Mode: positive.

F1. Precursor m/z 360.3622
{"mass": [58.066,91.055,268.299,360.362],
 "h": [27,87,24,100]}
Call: [M]+ of C25H46N: Cetalkonium, CCCCCCCCCCCCCCCC[N+](C)(C)Cc1ccccc1, or an isomer much like it. Class: Benzene and substituted derivatives. RT = 8.3 min.
Annotated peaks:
58.066: C3H8N+
91.055: C7H7+
268.299: C18H38N+ loss of C7H8
360.362: precursor
Structure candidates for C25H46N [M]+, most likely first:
Cetalkonium, CCCCCCCCCCCCCCCC[N+](C)(C)Cc1ccccc1, p=97%
something else, p=3%

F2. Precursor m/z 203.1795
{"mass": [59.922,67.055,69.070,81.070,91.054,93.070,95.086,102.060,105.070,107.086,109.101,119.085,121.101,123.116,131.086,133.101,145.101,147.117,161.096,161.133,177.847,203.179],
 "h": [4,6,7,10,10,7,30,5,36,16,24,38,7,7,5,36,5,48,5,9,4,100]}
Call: Composition C15H23+; not identified further. RT = 8.3 min.
Annotated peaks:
67.055: C5H7+ loss of C10H16
69.070: C5H9+ loss of C10H14
81.070: C6H9+ loss of C9H14
91.054: C7H7+ loss of C8H16
93.070: C7H9+ loss of C8H14
95.086: C7H11+ loss of C8H12
105.070: C8H9+ loss of C7H14
107.086: C8H11+ loss of C7H12
109.101: C8H13+ loss of C7H10
119.085: C9H11+ loss of C6H12
121.101: C9H13+ loss of C6H10
123.116: C9H15+ loss of C6H8
131.086: C10H11+ loss of C5H12
133.101: C10H13+ loss of C5H10
145.101: C11H13+ loss of C4H10
147.117: C11H15+ loss of C4H8
161.133: C12H17+ loss of C3H6
203.179: precursor

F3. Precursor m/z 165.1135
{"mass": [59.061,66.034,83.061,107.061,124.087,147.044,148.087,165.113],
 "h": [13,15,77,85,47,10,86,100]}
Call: Composition C8H13N4+; not identified further. RT = 8.3 min.
Annotated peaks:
59.061: C2H7N2+ loss of C6H6N2
66.034: C4H4N+ loss of C4H9N3
83.061: C4H7N2+ loss of C4H6N2
107.061: C6H7N2+ loss of C2H6N2
124.087: C6H10N3+ loss of C2H3N
148.087: C8H10N3+ loss of NH3
165.113: precursor

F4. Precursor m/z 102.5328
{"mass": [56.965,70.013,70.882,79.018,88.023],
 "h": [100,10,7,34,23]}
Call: Unassigned. RT = 8.3 min

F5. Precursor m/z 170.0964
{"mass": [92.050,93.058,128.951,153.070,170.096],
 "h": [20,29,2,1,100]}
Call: Composition C12H12N+; not identified further. Class: Benzene and substituted derivatives. RT = 8.3 min.
Annotated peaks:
92.050: C6H6N+ loss of C6H6
93.058: C6H7N+•
153.070: C12H9+ loss of NH3
170.096: precursor

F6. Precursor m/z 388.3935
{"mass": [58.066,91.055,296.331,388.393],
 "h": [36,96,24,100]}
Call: [M]+ of C27H50N: N-Benzyldimethylstearyl ammonium, CCCCCCCCCCCCCCCCCC[N+](C)(C)Cc1ccccc1, or an isomer much like it. Class: Benzene and substituted derivatives. RT = 8.3 min.
Annotated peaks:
58.066: C3H8N+
91.055: C7H7+
296.331: C20H42N+ loss of C7H8
388.393: precursor
Structure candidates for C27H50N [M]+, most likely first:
N-Benzyldimethylstearyl ammonium, CCCCCCCCCCCCCCCCCC[N+](C)(C)Cc1ccccc1, p=97%
something else, p=3%

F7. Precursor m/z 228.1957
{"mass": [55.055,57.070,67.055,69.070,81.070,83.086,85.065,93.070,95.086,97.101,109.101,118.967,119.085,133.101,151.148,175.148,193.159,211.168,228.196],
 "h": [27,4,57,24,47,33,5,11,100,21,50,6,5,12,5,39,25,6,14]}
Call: Composition C13H26NO2+; not identified further. RT = 8.4 min.
Annotated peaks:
55.055: C4H7+ loss of C9H19NO2
57.070: C4H9+ loss of C9H17NO2
67.055: C5H7+ loss of C8H19NO2
69.070: C5H9+ loss of C8H17NO2
81.070: C6H9+ loss of C7H17NO2
83.086: C6H11+ loss of C7H15NO2
85.065: C5H9O+ loss of C8H17NO
93.070: C7H9+ loss of C6H17NO2
95.086: C7H11+ loss of C6H15NO2
97.101: C7H13+ loss of C6H13NO2
109.101: C8H13+ loss of C5H13NO2
119.085: C9H11+ loss of C4H15NO2
133.101: C10H13+ loss of C3H13NO2
151.148: C11H19+ loss of C2H7NO2
175.148: C13H19+ loss of 2 H2O + NH3
193.159: C13H21O+ loss of H2O + NH3
228.196: precursor

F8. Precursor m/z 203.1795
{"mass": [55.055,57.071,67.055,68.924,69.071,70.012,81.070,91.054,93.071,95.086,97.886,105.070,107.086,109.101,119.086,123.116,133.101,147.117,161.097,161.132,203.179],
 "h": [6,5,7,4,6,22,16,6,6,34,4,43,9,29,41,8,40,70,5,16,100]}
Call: Composition C15H23+; not identified further. RT = 8.4 min.
Annotated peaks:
55.055: C4H7+ loss of C11H16
57.071: C4H9+ loss of C11H14
67.055: C5H7+ loss of C10H16
69.071: C5H9+ loss of C10H14
81.070: C6H9+ loss of C9H14
91.054: C7H7+ loss of C8H16
93.071: C7H9+ loss of C8H14
95.086: C7H11+ loss of C8H12
105.070: C8H9+ loss of C7H14
107.086: C8H11+ loss of C7H12
109.101: C8H13+ loss of C7H10
119.086: C9H11+ loss of C6H12
123.116: C9H15+ loss of C6H8
133.101: C10H13+ loss of C5H10
147.117: C11H15+ loss of C4H8
203.179: precursor

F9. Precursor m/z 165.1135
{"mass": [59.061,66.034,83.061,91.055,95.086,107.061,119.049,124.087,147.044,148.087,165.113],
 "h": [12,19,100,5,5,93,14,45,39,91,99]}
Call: Composition C8H13N4+; not identified further. RT = 8.5 min.
Annotated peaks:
59.061: C2H7N2+ loss of C6H6N2
66.034: C4H4N+ loss of C4H9N3
83.061: C4H7N2+ loss of C4H6N2
107.061: C6H7N2+ loss of C2H6N2
124.087: C6H10N3+ loss of C2H3N
148.087: C8H10N3+ loss of NH3
165.113: precursor

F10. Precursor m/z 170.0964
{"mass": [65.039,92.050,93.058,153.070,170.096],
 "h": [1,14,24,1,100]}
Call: Composition C12H12N+; not identified further. Class: Benzene and substituted derivatives. RT = 8.5 min.
Annotated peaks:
65.039: C5H5+ loss of C7H7N
92.050: C6H6N+ loss of C6H6
93.058: C6H7N+•
153.070: C12H9+ loss of NH3
170.096: precursor

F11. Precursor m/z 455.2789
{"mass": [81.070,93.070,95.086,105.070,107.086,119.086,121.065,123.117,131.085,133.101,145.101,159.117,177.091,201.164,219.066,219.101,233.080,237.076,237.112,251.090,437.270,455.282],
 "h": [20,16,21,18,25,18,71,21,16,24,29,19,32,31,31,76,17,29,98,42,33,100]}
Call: Ion formula probably C28H39O5+. RT = 8.5 min.
Annotated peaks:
81.070: C6H9+
93.070: C7H9+
95.086: C7H11+
105.070: C8H9+
107.086: C8H11+
119.086: C9H11+
121.065: C8H9O+
123.117: C9H15+
131.085: C10H11+
133.101: C10H13+
145.101: C11H13+
159.117: C12H15+
177.091: C11H13O2+
201.164: C15H21+
219.066: C12H11O4+
219.101: C13H15O3+
233.080: C13H13O4+
237.076: C12H13O5+
237.112: C13H17O4+
437.270: C28H37O4+ loss of H2O
455.282: precursor

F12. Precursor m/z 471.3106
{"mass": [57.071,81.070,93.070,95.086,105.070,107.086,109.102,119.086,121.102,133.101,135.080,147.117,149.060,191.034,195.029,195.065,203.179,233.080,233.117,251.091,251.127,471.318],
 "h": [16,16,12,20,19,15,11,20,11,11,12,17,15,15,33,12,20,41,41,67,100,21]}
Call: Composition C29H43O5+; not identified further. RT = 8.5 min.
Annotated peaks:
57.071: C4H9+
81.070: C6H9+
93.070: C7H9+
95.086: C7H11+
105.070: C8H9+
107.086: C8H11+
109.102: C8H13+
119.086: C9H11+
121.102: C9H13+
133.101: C10H13+
135.080: C9H11O+
147.117: C11H15+
149.060: C9H9O2+
191.034: C10H7O4+
195.029: C9H7O5+
195.065: C10H11O4+
203.179: C15H23+
233.080: C13H13O4+
233.117: C14H17O3+
251.091: C13H15O5+
251.127: C14H19O4+

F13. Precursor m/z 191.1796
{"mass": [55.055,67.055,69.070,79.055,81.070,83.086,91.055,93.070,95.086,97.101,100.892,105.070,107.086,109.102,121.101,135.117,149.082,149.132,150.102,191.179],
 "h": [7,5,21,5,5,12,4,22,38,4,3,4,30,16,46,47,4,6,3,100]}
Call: Composition C14H23+; not identified further. RT = 8.6 min.
Annotated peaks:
55.055: C4H7+ loss of C10H16
67.055: C5H7+ loss of C9H16
69.070: C5H9+ loss of C9H14
79.055: C6H7+ loss of C8H16
81.070: C6H9+ loss of C8H14
83.086: C6H11+ loss of C8H12
91.055: C7H7+ loss of C7H16
93.070: C7H9+ loss of C7H14
95.086: C7H11+ loss of C7H12
97.101: C7H13+ loss of C7H10
105.070: C8H9+ loss of C6H14
107.086: C8H11+ loss of C6H12
109.102: C8H13+ loss of C6H10
121.101: C9H13+ loss of C5H10
135.117: C10H15+ loss of C4H8
149.132: C11H17+ loss of C3H6
191.179: precursor

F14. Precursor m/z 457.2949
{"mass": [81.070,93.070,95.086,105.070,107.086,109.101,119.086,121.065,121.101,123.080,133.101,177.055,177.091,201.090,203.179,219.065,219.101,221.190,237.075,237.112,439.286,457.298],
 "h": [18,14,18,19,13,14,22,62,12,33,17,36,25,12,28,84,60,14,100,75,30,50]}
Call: Composition C28H41O5+; not identified further. RT = 8.6 min.
Annotated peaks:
81.070: C6H9+
93.070: C7H9+
95.086: C7H11+
105.070: C8H9+
107.086: C8H11+
109.101: C8H13+
119.086: C9H11+
121.065: C8H9O+
121.101: C9H13+
123.080: C8H11O+
133.101: C10H13+
177.055: C10H9O3+
177.091: C11H13O2+
203.179: C15H23+
219.065: C12H11O4+
221.190: C15H25O+
237.075: C12H13O5+
237.112: C13H17O4+
439.286: C28H39O4+ loss of H2O
457.298: precursor

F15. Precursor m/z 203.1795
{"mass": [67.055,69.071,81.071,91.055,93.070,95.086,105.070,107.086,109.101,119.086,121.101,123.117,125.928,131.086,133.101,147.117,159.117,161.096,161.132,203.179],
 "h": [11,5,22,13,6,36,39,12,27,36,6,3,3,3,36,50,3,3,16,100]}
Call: Composition C15H23+; not identified further. RT = 8.6 min.
Annotated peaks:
67.055: C5H7+ loss of C10H16
69.071: C5H9+ loss of C10H14
81.071: C6H9+ loss of C9H14
91.055: C7H7+ loss of C8H16
93.070: C7H9+ loss of C8H14
95.086: C7H11+ loss of C8H12
105.070: C8H9+ loss of C7H14
107.086: C8H11+ loss of C7H12
109.101: C8H13+ loss of C7H10
119.086: C9H11+ loss of C6H12
121.101: C9H13+ loss of C6H10
123.117: C9H15+ loss of C6H8
131.086: C10H11+ loss of C5H12
133.101: C10H13+ loss of C5H10
147.117: C11H15+ loss of C4H8
159.117: C12H15+ loss of C3H8
161.132: C12H17+ loss of C3H6
203.179: precursor

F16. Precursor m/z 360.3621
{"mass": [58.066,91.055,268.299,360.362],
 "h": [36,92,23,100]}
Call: [M]+ of C25H46N: Cetalkonium, CCCCCCCCCCCCCCCC[N+](C)(C)Cc1ccccc1, or an isomer much like it. Class: Benzene and substituted derivatives. RT = 8.6 min.
Annotated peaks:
58.066: C3H8N+
91.055: C7H7+
268.299: C18H38N+ loss of C7H8
360.362: precursor
Structure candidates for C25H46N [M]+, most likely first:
Cetalkonium, CCCCCCCCCCCCCCCC[N+](C)(C)Cc1ccccc1, p=97%
something else, p=3%

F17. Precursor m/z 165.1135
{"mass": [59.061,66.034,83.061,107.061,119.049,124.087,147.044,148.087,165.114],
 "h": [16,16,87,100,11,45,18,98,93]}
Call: Composition C8H13N4+; not identified further. RT = 8.6 min.
Annotated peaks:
59.061: C2H7N2+ loss of C6H6N2
66.034: C4H4N+ loss of C4H9N3
83.061: C4H7N2+ loss of C4H6N2
107.061: C6H7N2+ loss of C2H6N2
124.087: C6H10N3+ loss of C2H3N
148.087: C8H10N3+ loss of NH3
165.114: precursor

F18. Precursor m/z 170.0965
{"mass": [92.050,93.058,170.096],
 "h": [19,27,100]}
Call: Composition C12H12N+; not identified further. Class: Benzene and substituted derivatives. RT = 8.6 min.
Annotated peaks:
92.050: C6H6N+ loss of C6H6
93.058: C6H7N+•
170.096: precursor

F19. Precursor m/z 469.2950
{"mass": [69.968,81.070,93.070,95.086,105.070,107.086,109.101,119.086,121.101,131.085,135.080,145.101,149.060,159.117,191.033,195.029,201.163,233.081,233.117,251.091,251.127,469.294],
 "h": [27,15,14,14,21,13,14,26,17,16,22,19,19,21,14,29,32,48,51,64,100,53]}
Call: Composition C29H41O5+; not identified further. RT = 8.7 min.
Annotated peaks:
81.070: C6H9+
93.070: C7H9+
95.086: C7H11+
105.070: C8H9+
107.086: C8H11+
109.101: C8H13+
119.086: C9H11+
121.101: C9H13+
131.085: C10H11+
135.080: C9H11O+
145.101: C11H13+
149.060: C9H9O2+
159.117: C12H15+
195.029: C9H7O5+
201.163: C15H21+
233.081: C13H13O4+
233.117: C14H17O3+
251.091: C13H15O5+
251.127: C14H19O4+
469.294: precursor

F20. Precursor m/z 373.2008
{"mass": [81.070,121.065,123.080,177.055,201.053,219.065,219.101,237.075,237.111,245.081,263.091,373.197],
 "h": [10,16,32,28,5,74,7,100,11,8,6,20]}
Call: Composition C22H29O5+; not identified further. RT = 8.7 min.
Annotated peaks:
81.070: C6H9+
121.065: C8H9O+
123.080: C8H11O+
177.055: C10H9O3+ loss of C12H20O2
219.065: C12H11O4+ loss of C10H18O
219.101: C13H15O3+ loss of C9H14O2
237.075: C12H13O5+ loss of C10H16
245.081: C14H13O4+ loss of C8H16O
263.091: C14H15O5+ loss of C8H14
373.197: precursor

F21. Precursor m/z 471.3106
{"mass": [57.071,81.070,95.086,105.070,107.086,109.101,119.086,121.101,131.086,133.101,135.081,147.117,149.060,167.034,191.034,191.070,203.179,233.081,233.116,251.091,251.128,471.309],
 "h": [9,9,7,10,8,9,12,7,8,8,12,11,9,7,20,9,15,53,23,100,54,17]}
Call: Composition C29H43O5+; not identified further. RT = 8.7 min.
Annotated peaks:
57.071: C4H9+
81.070: C6H9+
95.086: C7H11+
105.070: C8H9+
107.086: C8H11+
109.101: C8H13+
119.086: C9H11+
121.101: C9H13+
131.086: C10H11+
133.101: C10H13+
135.081: C9H11O+
147.117: C11H15+
149.060: C9H9O2+
167.034: C8H7O4+
191.034: C10H7O4+
191.070: C11H11O3+
203.179: C15H23+
233.081: C13H13O4+
251.091: C13H15O5+
251.128: C14H19O4+
471.309: precursor

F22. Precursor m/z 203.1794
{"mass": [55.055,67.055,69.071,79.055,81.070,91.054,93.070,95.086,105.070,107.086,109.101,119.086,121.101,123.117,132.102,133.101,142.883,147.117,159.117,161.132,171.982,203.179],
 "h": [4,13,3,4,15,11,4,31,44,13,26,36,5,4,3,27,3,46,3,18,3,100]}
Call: Composition C15H23+; not identified further. RT = 8.8 min.
Annotated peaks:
55.055: C4H7+ loss of C11H16
67.055: C5H7+ loss of C10H16
69.071: C5H9+ loss of C10H14
79.055: C6H7+ loss of C9H16
81.070: C6H9+ loss of C9H14
91.054: C7H7+ loss of C8H16
93.070: C7H9+ loss of C8H14
95.086: C7H11+ loss of C8H12
105.070: C8H9+ loss of C7H14
107.086: C8H11+ loss of C7H12
109.101: C8H13+ loss of C7H10
119.086: C9H11+ loss of C6H12
121.101: C9H13+ loss of C6H10
123.117: C9H15+ loss of C6H8
133.101: C10H13+ loss of C5H10
147.117: C11H15+ loss of C4H8
159.117: C12H15+ loss of C3H8
161.132: C12H17+ loss of C3H6
203.179: precursor

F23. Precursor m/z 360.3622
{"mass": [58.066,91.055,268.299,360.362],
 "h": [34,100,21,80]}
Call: [M]+ of C25H46N: Cetalkonium, CCCCCCCCCCCCCCCC[N+](C)(C)Cc1ccccc1, or an isomer much like it. Class: Benzene and substituted derivatives. RT = 8.8 min.
Annotated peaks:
58.066: C3H8N+
91.055: C7H7+
268.299: C18H38N+ loss of C7H8
360.362: precursor
Structure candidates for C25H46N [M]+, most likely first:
Cetalkonium, CCCCCCCCCCCCCCCC[N+](C)(C)Cc1ccccc1, p=97%
something else, p=3%

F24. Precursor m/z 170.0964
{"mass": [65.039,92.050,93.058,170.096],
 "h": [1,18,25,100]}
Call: Composition C12H12N+; not identified further. Class: Benzene and substituted derivatives. RT = 8.8 min.
Annotated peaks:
65.039: C5H5+ loss of C7H7N
92.050: C6H6N+ loss of C6H6
93.058: C6H7N+•
170.096: precursor

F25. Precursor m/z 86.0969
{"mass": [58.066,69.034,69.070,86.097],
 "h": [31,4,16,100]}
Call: Composition C5H12N+; not identified further. Possibly formed in the source. RT = 8.8 min.
Annotated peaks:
58.066: C3H8N+ loss of C2H4
69.070: C5H9+ loss of NH3
86.097: precursor

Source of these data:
Mass spectrometer: Q Exactive Plus
Setting: city: Ladera Ranch
Extract: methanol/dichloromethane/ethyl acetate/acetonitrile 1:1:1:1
Material: backyard soil
Method: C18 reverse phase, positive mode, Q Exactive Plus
State: CA
Study: Universtiy of Oklahoma USA soils 2019
Tags: soil, citizen science
